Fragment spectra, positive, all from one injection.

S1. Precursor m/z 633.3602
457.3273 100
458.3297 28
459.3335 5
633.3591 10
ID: Ion formula C33H54NaO10+; adduct and structure open. This ion alone may not settle the call. Confidence 0.94. RT 5.6 min.
Fragment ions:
457.3273 C27H46NaO4+
633.3591 precursor

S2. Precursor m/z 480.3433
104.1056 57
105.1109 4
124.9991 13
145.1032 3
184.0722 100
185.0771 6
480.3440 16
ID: Ion formula C24H51NO6P+; adduct and structure open. Confidence 1.00. RT 5.7 min.
Fragment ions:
104.1056 C5H14NO+
124.9991 C2H6O4P+
184.0722 C5H15NO4P+
480.3440 precursor

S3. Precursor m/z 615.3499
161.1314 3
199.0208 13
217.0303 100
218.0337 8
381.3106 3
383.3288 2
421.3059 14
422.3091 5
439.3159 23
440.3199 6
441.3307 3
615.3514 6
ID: Likely formula C33H52O9 ([M+Na]+, ion C33H52NaO9+). Confidence 0.92. RT 5.8 min.
Fragment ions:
199.0208 C6H8NaO6+
217.0303 C6H10NaO7+
439.3159 C27H44NaO3+
615.3514 precursor

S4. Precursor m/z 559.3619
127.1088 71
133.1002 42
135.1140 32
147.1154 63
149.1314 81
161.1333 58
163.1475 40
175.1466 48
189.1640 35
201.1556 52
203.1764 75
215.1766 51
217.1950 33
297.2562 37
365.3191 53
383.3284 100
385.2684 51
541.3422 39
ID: Ion formula C33H51O7+; adduct and structure open. Confidence 0.95. RT 6.0 min.
Fragment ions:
133.1002 C10H13+
147.1154 C11H15+
149.1314 C11H17+
161.1333 C12H17+
163.1475 C12H19+
175.1466 C13H19+
189.1640 C14H21+
217.1950 C16H25+
297.2562 C22H33+
365.3191 C27H41+
383.3284 C27H43O+

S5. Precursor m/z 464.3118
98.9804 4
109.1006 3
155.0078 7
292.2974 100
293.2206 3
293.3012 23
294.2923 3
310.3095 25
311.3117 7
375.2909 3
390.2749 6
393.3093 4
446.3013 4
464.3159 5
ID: Likely formula C23H46NO6P ([M+H]+, ion C23H47NO6P+). Confidence 0.97. RT 6.2 min.
Chance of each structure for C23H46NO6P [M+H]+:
0.14 CCCCCC=CCC=CCCCCCCCCNCCOP(=O)(O)OCC(O)CO (in silico)
0.86 none of these
Fragment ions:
292.2974 C20H38N+
310.3095 C20H40NO+
390.2749 C20H41NO4P+ (C3H6O2 lost)
464.3159 precursor

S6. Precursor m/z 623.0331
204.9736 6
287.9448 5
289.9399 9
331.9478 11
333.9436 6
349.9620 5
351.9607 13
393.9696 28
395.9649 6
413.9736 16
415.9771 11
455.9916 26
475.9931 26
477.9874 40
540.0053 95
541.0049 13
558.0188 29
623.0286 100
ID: No confident match or formula. RT 6.6 min.

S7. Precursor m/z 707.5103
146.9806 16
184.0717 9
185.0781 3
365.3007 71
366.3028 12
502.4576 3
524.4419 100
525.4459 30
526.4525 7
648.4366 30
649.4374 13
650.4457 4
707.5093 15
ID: Lipid SM 33:3;O2 (C38H73N2O6P, [M+Na]+); chains and positions are not fixed. Confidence 0.91. RT 7.6 min.
Fragment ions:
648.4366 C35H64NNaO6P+ (C3H9N lost)
707.5093 precursor

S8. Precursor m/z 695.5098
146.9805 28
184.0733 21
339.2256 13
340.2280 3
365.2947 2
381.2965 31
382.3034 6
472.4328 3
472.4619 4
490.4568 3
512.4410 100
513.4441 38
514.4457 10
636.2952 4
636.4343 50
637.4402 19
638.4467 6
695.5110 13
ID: Likely formula C37H73N2O6P ([M+Na]+, ion C37H73N2NaO6P+). Confidence 0.94. RT 7.7 min.
Fragment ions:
636.4343 C34H64NNaO6P+ (C3H9N lost)
638.4467 C34H66NNaO6P+ (C3H7N lost)
695.5110 precursor

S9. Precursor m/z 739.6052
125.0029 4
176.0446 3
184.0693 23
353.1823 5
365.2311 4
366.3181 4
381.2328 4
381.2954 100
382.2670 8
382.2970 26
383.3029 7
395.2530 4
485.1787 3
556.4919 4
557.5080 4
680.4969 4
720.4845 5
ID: Ion formula C42H84NaO8+; adduct and structure open. Confidence 0.96. RT 7.7 min.
Fragment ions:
381.2954 C21H42NaO4+

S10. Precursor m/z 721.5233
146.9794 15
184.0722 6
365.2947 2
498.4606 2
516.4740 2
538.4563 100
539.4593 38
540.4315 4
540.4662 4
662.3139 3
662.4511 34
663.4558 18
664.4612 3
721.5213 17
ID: Likely formula C39H75N2O6P ([M+Na]+, ion C39H75N2NaO6P+). Confidence 0.93. RT 7.8 min.
Fragment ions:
662.4511 C36H66NNaO6P+ (C3H9N lost)
721.5213 precursor

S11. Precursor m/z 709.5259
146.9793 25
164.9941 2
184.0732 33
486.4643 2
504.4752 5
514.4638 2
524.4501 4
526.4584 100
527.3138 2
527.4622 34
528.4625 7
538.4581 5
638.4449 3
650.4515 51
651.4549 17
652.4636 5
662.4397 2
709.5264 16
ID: Lipid SM 33:2;O2 (C38H75N2O6P, [M+Na]+); chains and positions are not fixed. Confidence 0.92. RT 7.9 min.
Fragment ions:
650.4515 C35H66NNaO6P+ (C3H9N lost)
652.4636 C35H68NNaO6P+ (C3H7N lost)
709.5264 precursor

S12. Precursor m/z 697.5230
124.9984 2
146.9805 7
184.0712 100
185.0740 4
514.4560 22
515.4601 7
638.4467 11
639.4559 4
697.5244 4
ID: Ion formula C37H75N2NaO6P+; adduct and structure open. Confidence 0.96. RT 7.9 min.
Fragment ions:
638.4467 C34H66NNaO6P+ (C3H9N lost)
697.5244 precursor

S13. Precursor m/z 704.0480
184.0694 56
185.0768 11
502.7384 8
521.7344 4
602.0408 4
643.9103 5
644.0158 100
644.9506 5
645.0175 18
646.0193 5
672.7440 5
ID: Level 4: C18H20F3N3O23 | [M+H]+. RT 12.5 min.

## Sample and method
Source given for the study: animalia
MS platform: maXis
Preparation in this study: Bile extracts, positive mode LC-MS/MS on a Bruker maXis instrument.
Method: positive mode LC-MS/MS, maXis
Material: bile
Data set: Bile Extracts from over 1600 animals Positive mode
